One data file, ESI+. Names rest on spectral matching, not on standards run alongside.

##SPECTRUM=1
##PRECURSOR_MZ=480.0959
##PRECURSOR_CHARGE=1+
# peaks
84.0448  21 "C4H6NO+"
88.0397  14 "C3H6NO2+"
122.0269  39 "C3H8NO2S+"
130.0496  100 "C5H8NO3+"
164.0366  12 "C5H10NO3S+"
229.0485  20 "C13H9O4+"
253.0487  12 "C15H9O4+"
257.0433  39 "C14H9O5+"
271.0589  15 "C15H11O5+"
287.0364  10 "C15H11O4S+"
291.0300  12 "C14H11O5S+"
299.0518  12 "C20H11OS+"
315.0314  17 "C16H11O5S+"
349.0350  19
351.0497  23 "C19H11O7+"
375.0489  11 "C21H11O7+"
378.0613  10
393.0618  9
C21H22NO10S+; most likely C21H21NO10S as [M+H]+. No structure assigned. Likely class: Carboxylic acids and derivatives. Eluted at 36.6 min.

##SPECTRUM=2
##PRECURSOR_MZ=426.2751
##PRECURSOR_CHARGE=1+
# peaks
161.0698  6 "C9H9N2O+"
175.0860  96 "C10H11N2O+"
177.0649  29 "C9H9N2O2+"
206.1890  6 "C14H24N+"
234.1844  30 "C15H24NO+"
248.2001  10 "C16H26NO+"
250.2157  6 "C16H28NO+"
316.2247  5 "C20H30NO2+"
349.2495  14
366.2519  7 "C23H32N3O+"
380.2679  97 "C24H34N3O+"
381.2517  38 "C24H33N2O2+"
394.2452  11 "C24H32N3O2+"
408.2634  80 "C25H34N3O2+"
409.2469  100 "C25H33N2O3+"
426.2751  25 "C25H36N3O3+ (precursor)"
The ion is C25H36N3O3+. Eluted at 36.5 min.

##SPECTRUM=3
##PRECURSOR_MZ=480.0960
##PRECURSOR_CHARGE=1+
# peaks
84.0448  22 "C4H6NO+"
88.0397  14 "C3H6NO2+"
122.0268  40 "C3H8NO2S+"
130.0497  100 "C5H8NO3+"
164.0371  13 "C5H10NO3S+"
229.0488  17 "C13H9O4+"
257.0426  39
271.0591  10 "C15H11O5+"
289.0153  13 "C14H9O5S+"
291.0308  11 "C14H11O5S+"
299.0540  12 "C16H11O6+"
315.0315  12 "C16H11O5S+"
331.0260  16 "C16H11O6S+"
349.0359  14 "C16H13O7S+"
351.0524  21 "C16H15O7S+"
375.0518  11 "C18H15O7S+"
378.0626  15 "C17H16NO7S+"
393.0654  11
C21H22NO10S+; most likely C21H21NO10S as [M+H]+. No structure assigned. Likely class: Carboxylic acids and derivatives. Eluted at 36.6 min.

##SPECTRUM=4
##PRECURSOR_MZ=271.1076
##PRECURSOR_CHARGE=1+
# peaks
211.0858  34 "C13H11N2O+"
229.0962  50 "C13H13N2O2+"
239.0802  7 "C14H11N2O2+"
257.0910  100 "C14H13N2O3+"
271.1066  25 "C15H15N2O3+ (precursor)"
C15H15N2O3+; most likely C15H14N2O3 as [M+H]+. No structure assigned. Eluted at 36.5 min.
Structure candidates for C15H14N2O3 [M+H]+, most likely first: Sphecoline C, COC(=O)c1cc2c([nH]c3ccccc32)c(C(C)O)n1 (14%); COC(=O)c1cc2c([nH]c3ccccc32)c(CCO)n1 (in silico) (4%); something else (82%)

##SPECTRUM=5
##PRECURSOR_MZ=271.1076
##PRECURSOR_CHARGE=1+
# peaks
211.0860  28 "C13H11N2O+"
229.0964  45 "C13H13N2O2+"
239.0808  6 "C14H11N2O2+"
257.0910  100 "C14H13N2O3+"
271.1068  19 "C15H15N2O3+ (precursor)"
C15H15N2O3+; most likely C15H14N2O3 as [M+H]+. No structure assigned. Eluted at 36.6 min.
Structure candidates for C15H14N2O3 [M+H]+, most likely first: Sphecoline C, COC(=O)c1cc2c([nH]c3ccccc32)c(C(C)O)n1 (14%); COC(=O)c1cc2c([nH]c3ccccc32)c(CCO)n1 (in silico) (4%); something else (82%)

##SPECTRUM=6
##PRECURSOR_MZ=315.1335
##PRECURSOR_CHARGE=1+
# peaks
134.0598  4 "C8H8NO+"
152.0705  5 "C8H10NO2+"
159.9968  17
227.1171  100 "C14H15N2O+"
241.1329  4 "C15H17N2O+"
253.1325  12 "C16H17N2O+"
255.1116  61 "C15H15N2O2+"
269.1274  55 "C16H17N2O2+"
287.1378  39 "C16H19N2O3+"
297.1229  13 "C17H17N2O3+"
C17H19N2O4+; most likely C17H18N2O4 as [M+H]+. No structure assigned. Eluted at 36.5 min.
Structure candidates for C17H18N2O4 [M+H]+, most likely first: C=CC1=C(C)C(=O)NC1=Cc1[nH]c(C=O)c(CCC(=O)O)c1C (27%); C=CC1=C(C)C(=Cc2[nH]c(C=O)c(CCC(=O)O)c2C)NC1=O (6%); something else (67%)

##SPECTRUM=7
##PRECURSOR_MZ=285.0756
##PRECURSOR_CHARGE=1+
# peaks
199.0744  5 "C13H11O2+"
201.0538  26 "C12H9O3+"
211.0746  16 "C14H11O2+"
239.0693  32 "C15H11O3+"
243.0643  13 "C14H11O4+"
267.0641  100 "C16H11O4+"
285.0747  48 "C16H13O5+ (precursor)"
[M+H]+ of 2-(4,5-dihydroxy-2-methylnaphthalen-1-yl)-6-hydroxypyran-4-one (C16H12O5); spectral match. Cc1cc(O)c2c(O)cccc2c1-c1cc(=O)cc(O)o1 The isomer Dehydromutactin (Cc1cc(O)c2c(O)cccc2c1-c1cc(O)cc(=O)o1) fits about as well. (Benzenoids > Naphthalenes). Eluted at 36.5 min.

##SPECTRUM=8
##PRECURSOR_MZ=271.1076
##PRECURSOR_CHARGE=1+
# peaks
211.0856  30 "C13H11N2O+"
229.0964  46 "C13H13N2O2+"
239.0808  7 "C14H11N2O2+"
257.0910  100 "C14H13N2O3+"
271.1067  21 "C15H15N2O3+ (precursor)"
C15H15N2O3+; most likely C15H14N2O3 as [M+H]+. No structure assigned. Eluted at 36.5 min.
Structure candidates for C15H14N2O3 [M+H]+, most likely first: Sphecoline C, COC(=O)c1cc2c([nH]c3ccccc32)c(C(C)O)n1 (14%); COC(=O)c1cc2c([nH]c3ccccc32)c(CCO)n1 (in silico) (4%); something else (82%)

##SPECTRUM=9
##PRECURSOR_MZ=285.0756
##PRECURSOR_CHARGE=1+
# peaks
199.0746  6 "C13H11O2+"
201.0539  26 "C12H9O3+"
211.0745  19 "C14H11O2+"
239.0693  30 "C15H11O3+"
243.0643  11 "C14H11O4+"
267.0641  100 "C16H11O4+"
285.0745  47 "C16H13O5+ (precursor)"
Putatively 2-(4,5-dihydroxy-2-methylnaphthalen-1-yl)-6-hydroxypyran-4-one (C16H12O5, [M+H]+): Cc1cc(O)c2c(O)cccc2c1-c1cc(=O)cc(O)o1 The isomer Dehydromutactin (Cc1cc(O)c2c(O)cccc2c1-c1cc(O)cc(=O)o1) fits about as well. Belongs to Benzenoids > Naphthalenes. Eluted at 36.5 min.

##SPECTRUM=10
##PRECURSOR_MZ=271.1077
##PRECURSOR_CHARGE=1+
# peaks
211.0857  29 "C13H11N2O+"
229.0964  43 "C13H13N2O2+"
239.0806  4 "C14H11N2O2+"
257.0909  100 "C14H13N2O3+"
271.1066  24 "C15H15N2O3+ (precursor)"
C15H15N2O3+; most likely C15H14N2O3 as [M+H]+. No structure assigned. Eluted at 36.6 min.
Structure candidates for C15H14N2O3 [M+H]+, most likely first: Sphecoline C, COC(=O)c1cc2c([nH]c3ccccc32)c(C(C)O)n1 (14%); COC(=O)c1cc2c([nH]c3ccccc32)c(CCO)n1 (in silico) (4%); something else (82%)

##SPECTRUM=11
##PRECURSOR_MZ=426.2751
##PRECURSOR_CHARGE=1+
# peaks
91.8773  7
161.0702  12 "C9H9N2O+"
175.0860  83 "C10H11N2O+"
177.0654  28 "C9H9N2O2+"
234.1840  26 "C15H24NO+"
248.1981  8
250.2157  5 "C16H28NO+"
349.2500  13
366.2525  6 "C23H32N3O+"
380.2679  100 "C24H34N3O+"
381.2523  29 "C24H33N2O2+"
391.2358  12 "C25H31N2O2+"
394.2456  11 "C24H32N3O2+"
408.2637  68 "C25H34N3O2+"
409.1960  7
409.2472  76 "C25H33N2O3+"
426.2792  16
The ion is C25H36N3O3+. Eluted at 36.6 min.

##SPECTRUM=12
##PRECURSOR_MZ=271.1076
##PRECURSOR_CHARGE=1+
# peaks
211.0859  32 "C13H11N2O+"
229.0965  48 "C13H13N2O2+"
239.0806  6 "C14H11N2O2+"
257.0910  100 "C14H13N2O3+"
271.1066  24 "C15H15N2O3+ (precursor)"
C15H15N2O3+; most likely C15H14N2O3 as [M+H]+. No structure assigned. Eluted at 36.5 min.
Structure candidates for C15H14N2O3 [M+H]+, most likely first: Sphecoline C, COC(=O)c1cc2c([nH]c3ccccc32)c(C(C)O)n1 (14%); COC(=O)c1cc2c([nH]c3ccccc32)c(CCO)n1 (in silico) (4%); something else (82%)

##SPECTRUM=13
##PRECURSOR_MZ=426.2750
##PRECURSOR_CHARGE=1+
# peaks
161.0708  8 "C9H9N2O+"
175.0860  87 "C10H11N2O+"
177.0651  31 "C9H9N2O2+"
234.1841  29 "C15H24NO+"
248.1996  11 "C16H26NO+"
316.2252  7 "C20H30NO2+"
348.2446  5
349.2491  10 "C20H33N2O3+"
365.2563  5 "C24H33N2O+"
380.2679  100 "C24H34N3O+"
381.2521  38 "C24H33N2O2+"
391.2354  10 "C25H31N2O2+"
394.2461  6 "C24H32N3O2+"
408.2632  83 "C25H34N3O2+"
409.2468  91 "C25H33N2O3+"
426.2774  21 "C25H36N3O3+ (precursor)"
The ion is C25H36N3O3+. Eluted at 36.5 min.

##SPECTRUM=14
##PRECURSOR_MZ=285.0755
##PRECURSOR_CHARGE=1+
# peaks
199.0747  5 "C13H11O2+"
201.0539  26 "C12H9O3+"
211.0745  18 "C14H11O2+"
239.0693  31 "C15H11O3+"
243.0642  12 "C14H11O4+"
267.0641  100 "C16H11O4+"
285.0746  46 "C16H13O5+ (precursor)"
C16H12O5, seen as [M+H]+. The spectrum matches 2-(4,5-dihydroxy-2-methylnaphthalen-1-yl)-6-hydroxypyran-4-one, Oc1cc(=O)cc(-c2c(C)cc(O)c3c(O)cccc23)o1 (MSI level 2). Ambiguous: Dehydromutactin (Cc1cc(O)c2c(O)cccc2c1-c1cc(O)cc(=O)o1) fits too. Belongs to Benzenoids > Naphthalenes. Eluted at 36.5 min.

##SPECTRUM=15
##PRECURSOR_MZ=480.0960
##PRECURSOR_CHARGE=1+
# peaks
84.0448  17 "C4H6NO+"
88.0398  11 "C3H6NO2+"
122.0269  44 "C3H8NO2S+"
130.0496  100 "C5H8NO3+"
229.0489  13 "C13H9O4+"
253.0476  10 "C15H9O4+"
257.0441  31 "C14H9O5+"
271.0579  14
289.0143  13 "C14H9O5S+"
291.0320  10
299.0540  14 "C16H11O6+"
315.0317  14
331.0250  9
349.0363  17 "C16H13O7S+"
351.0519  13 "C16H15O7S+"
375.0532  11 "C18H15O7S+"
378.0626  12 "C17H16NO7S+"
438.0865  9 "C19H20NO9S+"
C21H22NO10S+; most likely C21H21NO10S as [M+H]+. No structure assigned. Likely class: Carboxylic acids and derivatives. Eluted at 36.6 min.

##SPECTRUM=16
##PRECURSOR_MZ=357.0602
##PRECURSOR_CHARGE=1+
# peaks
91.8839  4
189.0539  22 "C11H9O3+"
217.0488  100 "C12H9O4+"
241.0490  6 "C14H9O4+"
259.0604  6 "C14H11O5+"
267.0652  9 "C16H11O4+"
311.0535  17 "C17H11O6+"
339.0487  35 "C18H11O7+"
357.0592  30 "C18H13O8+ (precursor)"
The ion is C18H13O8+. Eluted at 36.6 min.

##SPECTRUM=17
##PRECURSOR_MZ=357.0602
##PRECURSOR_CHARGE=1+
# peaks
189.0539  23 "C11H9O3+"
217.0488  100 "C12H9O4+"
241.0493  5 "C14H9O4+"
259.0600  6 "C14H11O5+"
267.0655  9 "C16H11O4+"
311.0523  14 "C17H11O6+"
313.0692  5 "C17H13O6+"
339.0483  35 "C18H11O7+"
357.0593  29 "C18H13O8+ (precursor)"
The ion is C18H13O8+. Eluted at 36.6 min.

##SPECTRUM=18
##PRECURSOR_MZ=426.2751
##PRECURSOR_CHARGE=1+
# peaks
150.9590  4
161.0707  8 "C9H9N2O+"
175.0859  100 "C10H11N2O+"
177.0657  24 "C9H9N2O2+"
234.1844  32 "C15H24NO+"
248.2003  16 "C16H26NO+"
316.2270  7 "C20H30NO2+"
349.2521  10
366.2544  9
380.2679  87 "C24H34N3O+"
381.2513  32 "C24H33N2O2+"
391.2395  11 "C25H31N2O2+"
394.2482  9 "C24H32N3O2+"
394.2993  4
408.2631  77 "C25H34N3O2+"
408.3145  5
409.2466  81 "C25H33N2O3+"
426.2763  18 "C25H36N3O3+ (precursor)"
The ion is C25H36N3O3+. Eluted at 36.6 min.

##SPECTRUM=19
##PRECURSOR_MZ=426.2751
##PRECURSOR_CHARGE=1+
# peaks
161.0704  8 "C9H9N2O+"
175.0860  89 "C10H11N2O+"
177.0655  26 "C9H9N2O2+"
206.1893  5 "C14H24N+"
234.1850  36 "C15H24NO+"
248.1992  10 "C16H26NO+"
316.2257  6 "C20H30NO2+"
349.2493  15
363.2417  5 "C24H31N2O+"
365.2581  6 "C24H33N2O+"
366.2507  5 "C23H32N3O+"
380.2682  100 "C24H34N3O+"
381.2531  35 "C24H33N2O2+"
391.2371  10 "C25H31N2O2+"
394.2478  7 "C24H32N3O2+"
408.2635  66 "C25H34N3O2+"
409.2475  92 "C25H33N2O3+"
426.2771  23 "C25H36N3O3+ (precursor)"
The ion is C25H36N3O3+. Eluted at 36.5 min.

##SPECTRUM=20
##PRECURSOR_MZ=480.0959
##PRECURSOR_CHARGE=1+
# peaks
84.0449  25 "C4H6NO+"
88.0397  16 "C3H6NO2+"
122.0270  45 "C3H8NO2S+"
130.0496  100 "C5H8NO3+"
164.0367  13 "C5H10NO3S+"
229.0491  14 "C13H9O4+"
257.0437  33 "C14H9O5+"
271.0591  16 "C15H11O5+"
289.0160  11 "C14H9O5S+"
291.0316  13 "C14H11O5S+"
299.0536  21
315.0306  15 "C16H11O5S+"
331.0250  11
349.0352  21
351.0512  21 "C16H15O7S+"
375.0499  10
378.0621  15
421.0589  11 "C19H17O9S+"
C21H22NO10S+; most likely C21H21NO10S as [M+H]+. No structure assigned. Likely class: Carboxylic acids and derivatives. Eluted at 36.6 min.

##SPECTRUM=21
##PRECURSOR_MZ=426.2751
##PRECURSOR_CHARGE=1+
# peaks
161.0704  9 "C9H9N2O+"
175.0860  90 "C10H11N2O+"
177.0654  26 "C9H9N2O2+"
232.2060  4 "C16H26N+"
234.1845  29 "C15H24NO+"
248.1997  7 "C16H26NO+"
348.2410  4 "C23H30N3+"
349.2496  12
363.2407  8 "C24H31N2O+"
366.2514  12 "C23H32N3O+"
367.2365  5 "C23H31N2O2+"
380.2677  97 "C24H34N3O+"
381.2515  37 "C24H33N2O2+"
391.2365  7 "C25H31N2O2+"
394.2462  12 "C24H32N3O2+"
408.2634  85 "C25H34N3O2+"
409.2470  100 "C25H33N2O3+"
426.2748  21 "C25H36N3O3+ (precursor)"
The ion is C25H36N3O3+. Eluted at 36.5 min.

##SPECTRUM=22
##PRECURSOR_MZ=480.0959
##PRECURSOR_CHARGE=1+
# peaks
84.0448  20 "C4H6NO+"
88.0399  11 "C3H6NO2+"
118.0314  8 "C4H8NOS+"
122.0268  43 "C3H8NO2S+"
130.0497  100 "C5H8NO3+"
164.0368  14 "C5H10NO3S+"
229.0488  21 "C13H9O4+"
257.0434  38 "C14H9O5+"
261.0195  8 "C13H9O4S+"
271.0594  15 "C15H11O5+"
299.0538  16 "C16H11O6+"
315.0306  15 "C16H11O5S+"
331.0262  13 "C16H11O6S+"
349.0360  21 "C16H13O7S+"
351.0524  14 "C16H15O7S+"
375.0533  10 "C18H15O7S+"
378.0612  12
420.0718  9 "C19H18NO8S+"
C21H22NO10S+; most likely C21H21NO10S as [M+H]+. No structure assigned. Likely class: Carboxylic acids and derivatives. Eluted at 36.5 min.

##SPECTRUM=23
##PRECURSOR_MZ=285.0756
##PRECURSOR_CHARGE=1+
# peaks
199.0746  5 "C13H11O2+"
201.0539  28 "C12H9O3+"
211.0744  18 "C14H11O2+"
239.0694  32 "C15H11O3+"
243.0643  15 "C14H11O4+"
249.0535  4 "C16H9O3+"
267.0641  100 "C16H11O4+"
285.0745  49 "C16H13O5+ (precursor)"
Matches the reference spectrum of 2-(4,5-dihydroxy-2-methylnaphthalen-1-yl)-6-hydroxypyran-4-one. Formula C16H12O5, ion [M+H]+, structure Cc1cc(O)c2c(O)cccc2c1-c1cc(=O)cc(O)o1. Could also be Dehydromutactin (Cc1cc(O)c2c(O)cccc2c1-c1cc(O)cc(=O)o1). Belongs to Benzenoids > Naphthalenes. Eluted at 36.5 min.

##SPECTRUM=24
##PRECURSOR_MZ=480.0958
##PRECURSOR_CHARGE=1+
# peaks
84.0449  20 "C4H6NO+"
88.0397  16 "C3H6NO2+"
118.0320  8 "C4H8NOS+"
122.0268  48 "C3H8NO2S+"
130.0497  100 "C5H8NO3+"
229.0487  17 "C13H9O4+"
257.0427  32
261.0178  8
271.0597  11 "C15H11O5+"
289.0154  10 "C14H9O5S+"
291.0309  8 "C14H11O5S+"
299.0546  16 "C16H11O6+"
315.0312  14 "C16H11O5S+"
333.0410  8 "C16H13O6S+"
349.0380  25 "C16H13O7S+"
351.0530  17 "C16H15O7S+"
375.0526  10 "C18H15O7S+"
378.0631  10 "C17H16NO7S+"
C21H22NO10S+; most likely C21H21NO10S as [M+H]+. No structure assigned. Likely class: Carboxylic acids and derivatives. Eluted at 36.5 min.

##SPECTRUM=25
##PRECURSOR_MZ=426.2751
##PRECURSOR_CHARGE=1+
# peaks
161.0702  8 "C9H9N2O+"
175.0860  95 "C10H11N2O+"
177.0652  29 "C9H9N2O2+"
206.1897  6 "C14H24N+"
234.1841  26 "C15H24NO+"
248.2005  11 "C16H26NO+"
348.2406  5 "C23H30N3+"
349.2494  11
363.2424  8 "C24H31N2O+"
366.2539  8 "C23H32N3O+"
376.2349  6 "C24H30N3O+"
380.2678  100 "C24H34N3O+"
381.2535  37 "C24H33N2O2+"
391.2369  11 "C25H31N2O2+"
394.2472  8 "C24H32N3O2+"
408.2637  77 "C25H34N3O2+"
409.2473  92 "C25H33N2O3+"
426.2759  21 "C25H36N3O3+ (precursor)"
The ion is C25H36N3O3+. Eluted at 36.6 min.

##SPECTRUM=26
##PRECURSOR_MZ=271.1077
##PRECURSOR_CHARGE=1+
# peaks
211.0858  32 "C13H11N2O+"
229.0963  53 "C13H13N2O2+"
239.0802  6 "C14H11N2O2+"
257.0910  100 "C14H13N2O3+"
271.1067  19 "C15H15N2O3+ (precursor)"
C15H15N2O3+; most likely C15H14N2O3 as [M+H]+. No structure assigned. Eluted at 36.6 min.
Structure candidates for C15H14N2O3 [M+H]+, most likely first: Sphecoline C, COC(=O)c1cc2c([nH]c3ccccc32)c(C(C)O)n1 (14%); COC(=O)c1cc2c([nH]c3ccccc32)c(CCO)n1 (in silico) (4%); something else (82%)

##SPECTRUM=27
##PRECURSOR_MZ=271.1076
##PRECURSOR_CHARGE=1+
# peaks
211.0857  35 "C13H11N2O+"
229.0964  47 "C13H13N2O2+"
239.0807  7 "C14H11N2O2+"
257.0910  100 "C14H13N2O3+"
271.1069  21 "C15H15N2O3+ (precursor)"
C15H15N2O3+; most likely C15H14N2O3 as [M+H]+. No structure assigned. Eluted at 36.6 min.
Structure candidates for C15H14N2O3 [M+H]+, most likely first: Sphecoline C, COC(=O)c1cc2c([nH]c3ccccc32)c(C(C)O)n1 (14%); COC(=O)c1cc2c([nH]c3ccccc32)c(CCO)n1 (in silico) (4%); something else (82%)

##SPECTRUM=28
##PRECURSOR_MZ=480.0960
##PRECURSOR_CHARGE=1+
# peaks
84.0448  22 "C4H6NO+"
88.0398  12 "C3H6NO2+"
122.0270  40 "C3H8NO2S+"
130.0496  100 "C5H8NO3+"
164.0372  12 "C5H10NO3S+"
229.0484  15 "C13H9O4+"
253.0478  8 "C15H9O4+"
257.0424  28
271.0595  13 "C15H11O5+"
289.0169  12
291.0306  11 "C14H11O5S+"
299.0530  18
315.0269  10
349.0369  20 "C16H13O7S+"
351.0521  14 "C16H15O7S+"
375.0508  10
378.0608  10
438.0858  9 "C19H20NO9S+"
C21H22NO10S+; most likely C21H21NO10S as [M+H]+. No structure assigned. Likely class: Carboxylic acids and derivatives. Eluted at 36.5 min.

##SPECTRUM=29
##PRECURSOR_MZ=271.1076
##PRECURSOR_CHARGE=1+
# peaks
211.0857  35 "C13H11N2O+"
229.0963  52 "C13H13N2O2+"
239.0809  7 "C14H11N2O2+"
257.0909  100 "C14H13N2O3+"
271.1067  21 "C15H15N2O3+ (precursor)"
C15H15N2O3+; most likely C15H14N2O3 as [M+H]+. No structure assigned. Eluted at 36.5 min.
Structure candidates for C15H14N2O3 [M+H]+, most likely first: Sphecoline C, COC(=O)c1cc2c([nH]c3ccccc32)c(C(C)O)n1 (14%); COC(=O)c1cc2c([nH]c3ccccc32)c(CCO)n1 (in silico) (4%); something else (82%)

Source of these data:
Organism or sample type: Streptomyces coelicolor
Instrument: Diones UltiMate 3000
Preparation in this study: Crude extracts of Streptomyces coelicolor analysed by UPLC-MS/MS on a Dionex UltiMate 3000 system.
Data set: Streptomyces data August 2019
